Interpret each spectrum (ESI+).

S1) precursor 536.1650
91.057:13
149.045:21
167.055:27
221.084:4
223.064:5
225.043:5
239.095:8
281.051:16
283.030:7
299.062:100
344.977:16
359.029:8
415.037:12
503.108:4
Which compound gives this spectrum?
Unassigned. It comes off at 12.7 min.

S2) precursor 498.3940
95.086:17 C7H11+
97.101:9 C7H13+
122.096:2
123.080:3
140.107:100 C8H14NO+
234.149:28 C14H20NO2+
498.392:2 C32H52NO3+ precursor
Which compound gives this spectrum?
The ion is C32H52NO3+. Estimated probability 0.97. It comes off at 12.2 min.

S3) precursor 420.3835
79.055:3
83.049:3
93.070:4
95.086:7 C7H11+
97.065:2
121.101:3
124.112:3
138.128:100 C9H16N+
139.112:29 C9H15O+
156.138:55 C9H18NO+
Annotation?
The ion is C27H50NO2+. Estimated probability 0.97. It comes off at 12.2 min.

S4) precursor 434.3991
79.054:22 C6H7+
81.070:3
85.065:5 C5H9O+
93.070:39 C7H9+
95.086:6 C7H11+
121.101:65 C9H13+
138.128:82 C9H16N+
152.143:35 C10H18N+
153.127:100 C10H17O+
170.154:29 C10H20NO+
402.373:16 C27H48NO+
Best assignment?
The ion is C28H52NO2+. Estimated probability 0.99. It comes off at 12.5 min.

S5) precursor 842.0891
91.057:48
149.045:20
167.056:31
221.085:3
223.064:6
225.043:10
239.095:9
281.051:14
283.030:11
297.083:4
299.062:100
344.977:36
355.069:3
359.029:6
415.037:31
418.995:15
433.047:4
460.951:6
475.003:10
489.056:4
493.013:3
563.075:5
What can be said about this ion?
No confident match or formula. It comes off at 12.3 min.

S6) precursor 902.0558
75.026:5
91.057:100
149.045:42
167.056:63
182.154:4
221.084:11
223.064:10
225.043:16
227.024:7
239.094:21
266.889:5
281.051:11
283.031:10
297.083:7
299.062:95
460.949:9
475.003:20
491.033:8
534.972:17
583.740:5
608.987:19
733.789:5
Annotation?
No annotation. It comes off at 12.2 min.

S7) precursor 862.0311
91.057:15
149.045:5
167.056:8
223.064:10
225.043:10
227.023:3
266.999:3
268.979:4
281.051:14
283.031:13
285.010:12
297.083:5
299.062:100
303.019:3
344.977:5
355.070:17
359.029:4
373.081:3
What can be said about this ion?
No annotation. It comes off at 12.2 min.

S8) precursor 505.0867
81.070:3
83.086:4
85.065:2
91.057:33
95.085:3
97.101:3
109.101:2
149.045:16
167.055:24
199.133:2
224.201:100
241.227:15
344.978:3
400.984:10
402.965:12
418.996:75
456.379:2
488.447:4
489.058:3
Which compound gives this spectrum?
Not annotated. It comes off at 12.3 min.

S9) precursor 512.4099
91.054:2
95.086:3
109.101:13 C8H13+
111.117:2
119.086:3
137.096:5 C9H13O+
154.123:100 C9H16NO+
248.165:39 C15H22NO2+
418.368:6 C27H48NO2+
Identity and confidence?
The ion is C33H54NO3+. Estimated probability 0.99. It comes off at 12.4 min.

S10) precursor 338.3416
81.070:37 C6H9+
83.086:56 C6H11+
85.101:13 C6H13+
93.070:16 C7H9+
95.085:38 C7H11+
97.065:21 C6H9O+
97.101:58 C7H13+
100.076:15 C5H10NO+
107.086:17 C8H11+
109.101:27 C8H13+
111.080:14 C7H11O+
111.117:20 C8H15+
114.091:22 C6H12NO+
121.101:26 C9H13+
123.117:13 C9H15+
128.107:10 C7H14NO+
135.117:30 C10H15+
149.133:19 C11H17+
163.148:14 C12H19+
303.305:42 C22H39+
321.315:46 C22H41O+
338.342:100 C22H44NO+ precursor
Annotation?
Likely formula C22H43NO ([M+H]+, ion C22H44NO+). Class: Fatty Acyls. Estimated probability 0.96. It comes off at 12.5 min.

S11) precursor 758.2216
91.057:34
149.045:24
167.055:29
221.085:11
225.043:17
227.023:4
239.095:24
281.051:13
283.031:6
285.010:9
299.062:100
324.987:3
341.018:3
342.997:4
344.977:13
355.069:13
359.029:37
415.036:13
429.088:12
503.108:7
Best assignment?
Not annotated. It comes off at 12.4 min.

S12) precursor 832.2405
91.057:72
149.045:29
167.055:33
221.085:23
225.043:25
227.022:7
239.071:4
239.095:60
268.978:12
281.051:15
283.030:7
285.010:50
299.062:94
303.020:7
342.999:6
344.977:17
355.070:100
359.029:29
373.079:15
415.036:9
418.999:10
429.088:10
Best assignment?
Unknown. It comes off at 12.2 min.

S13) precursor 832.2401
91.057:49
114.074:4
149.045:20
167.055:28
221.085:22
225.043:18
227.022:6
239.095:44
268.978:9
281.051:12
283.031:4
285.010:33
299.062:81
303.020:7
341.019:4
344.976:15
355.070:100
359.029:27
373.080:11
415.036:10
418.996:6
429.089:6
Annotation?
No confident match or formula. It comes off at 12.3 min.

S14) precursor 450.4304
81.070:5 C6H9+
95.086:9 C7H11+
109.101:5 C8H13+
154.123:9 C9H16NO+
168.175:9 C11H22N+
186.149:16 C10H20NO2+
186.185:100 C11H24NO+
450.431:12 C29H56NO2+ precursor
Identity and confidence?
The ion is C29H56NO2+. Estimated probability 0.93. It comes off at 12.3 min.

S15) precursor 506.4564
83.086:4 C6H11+
91.057:8
95.086:5 C7H11+
107.086:24 C8H11+
123.117:8 C9H15+
133.086:6
151.112:6 C10H15O+
167.055:6
224.201:100 C14H26NO+
242.211:66 C14H28NO2+
277.338:4
293.699:4
297.279:15 C19H37O2+
343.956:4
400.864:4
404.697:4
418.996:4
419.996:14
420.992:9
488.447:5 C32H58NO2+
Which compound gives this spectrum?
Likely formula C32H59NO3 ([M+H]+, ion C32H60NO3+). Estimated probability 0.85. It comes off at 12.7 min.

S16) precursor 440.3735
81.070:6 C6H9+
91.054:9 C7H7+
93.070:8 C7H9+
95.049:7 C6H7O+
95.085:12 C7H11+
105.070:32 C8H9+
107.086:11 C8H11+
119.085:18 C9H11+
121.102:9 C9H13+
131.085:6 C10H11+
133.101:20 C10H13+
145.101:12 C11H13+
159.117:29 C12H15+
161.132:15 C12H17+
163.112:13 C11H15O+
175.148:98 C13H19+
177.164:14 C13H21+
191.178:6
201.164:45 C15H21+
215.164:8 C12H23O3+
219.174:100 C15H23O+
358.151:11
Identity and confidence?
Best ion formula, uncertain: C26H50NO4+. Estimated probability 0.72. It comes off at 12.1 min.

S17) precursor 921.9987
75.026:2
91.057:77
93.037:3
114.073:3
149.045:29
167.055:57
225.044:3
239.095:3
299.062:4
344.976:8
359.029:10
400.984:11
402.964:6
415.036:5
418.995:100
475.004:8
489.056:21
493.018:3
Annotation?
No confident match or formula. It comes off at 12.3 min.

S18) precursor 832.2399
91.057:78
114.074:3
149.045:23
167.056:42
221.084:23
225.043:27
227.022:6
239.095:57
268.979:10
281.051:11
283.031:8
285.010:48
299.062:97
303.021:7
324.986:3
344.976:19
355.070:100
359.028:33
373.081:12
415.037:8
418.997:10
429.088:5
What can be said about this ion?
No annotation. It comes off at 12.1 min.

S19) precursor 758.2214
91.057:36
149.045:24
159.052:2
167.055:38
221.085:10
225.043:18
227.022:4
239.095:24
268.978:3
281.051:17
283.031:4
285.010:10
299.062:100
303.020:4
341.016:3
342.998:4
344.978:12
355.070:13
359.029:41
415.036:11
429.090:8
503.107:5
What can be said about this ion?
Not annotated. It comes off at 12.5 min.

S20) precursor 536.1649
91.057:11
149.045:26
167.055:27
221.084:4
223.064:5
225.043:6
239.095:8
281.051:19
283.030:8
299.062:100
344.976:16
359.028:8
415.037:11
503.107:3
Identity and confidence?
Unknown. It comes off at 12.6 min.

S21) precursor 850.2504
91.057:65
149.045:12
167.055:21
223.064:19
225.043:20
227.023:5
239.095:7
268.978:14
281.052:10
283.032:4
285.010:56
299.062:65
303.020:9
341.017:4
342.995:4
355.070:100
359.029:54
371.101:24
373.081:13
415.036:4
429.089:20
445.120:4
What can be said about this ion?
Not annotated. It comes off at 12.2 min.

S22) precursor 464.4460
81.070:4 C6H9+
83.086:3
95.086:9 C7H11+
109.101:5 C8H13+
182.190:11 C12H24N+
200.201:100 C12H26NO+
464.447:13 C30H58NO2+ precursor
What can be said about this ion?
The ion is C30H58NO2+. Estimated probability 1.00. It comes off at 12.6 min.

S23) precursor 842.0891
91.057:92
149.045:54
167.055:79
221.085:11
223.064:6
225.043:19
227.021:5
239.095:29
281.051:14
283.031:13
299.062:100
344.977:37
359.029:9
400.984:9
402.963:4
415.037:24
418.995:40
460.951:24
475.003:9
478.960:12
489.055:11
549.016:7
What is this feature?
Unknown. It comes off at 12.4 min.

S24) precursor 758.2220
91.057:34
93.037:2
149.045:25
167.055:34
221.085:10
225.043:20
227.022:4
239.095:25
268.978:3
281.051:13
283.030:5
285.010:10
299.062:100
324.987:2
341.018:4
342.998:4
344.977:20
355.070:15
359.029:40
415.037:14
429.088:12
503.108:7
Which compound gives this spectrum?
Not annotated. It comes off at 12.3 min.

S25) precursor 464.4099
81.070:4
91.054:2
93.070:2
95.085:2
109.101:4 C8H13+
123.117:2
133.102:4
154.123:14 C9H16NO+
168.138:54 C10H18NO+
182.155:3
200.164:100 C11H22NO2+
432.386:6
464.416:4
Annotation?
The ion is C29H54NO3+. Estimated probability 0.98. It comes off at 12.4 min.

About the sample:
Source given for the study: environmental samples
Instrument: Q Exactive
Preparation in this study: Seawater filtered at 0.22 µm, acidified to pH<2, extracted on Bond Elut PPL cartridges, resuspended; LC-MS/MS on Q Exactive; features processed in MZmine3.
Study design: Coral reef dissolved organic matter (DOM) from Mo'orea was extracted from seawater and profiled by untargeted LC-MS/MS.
Method: Q Exactive LC-MS/MS, PPL extract
Setting: coral reef, Mo'orea
Material: seawater DOM (PPL extract)
Dataset: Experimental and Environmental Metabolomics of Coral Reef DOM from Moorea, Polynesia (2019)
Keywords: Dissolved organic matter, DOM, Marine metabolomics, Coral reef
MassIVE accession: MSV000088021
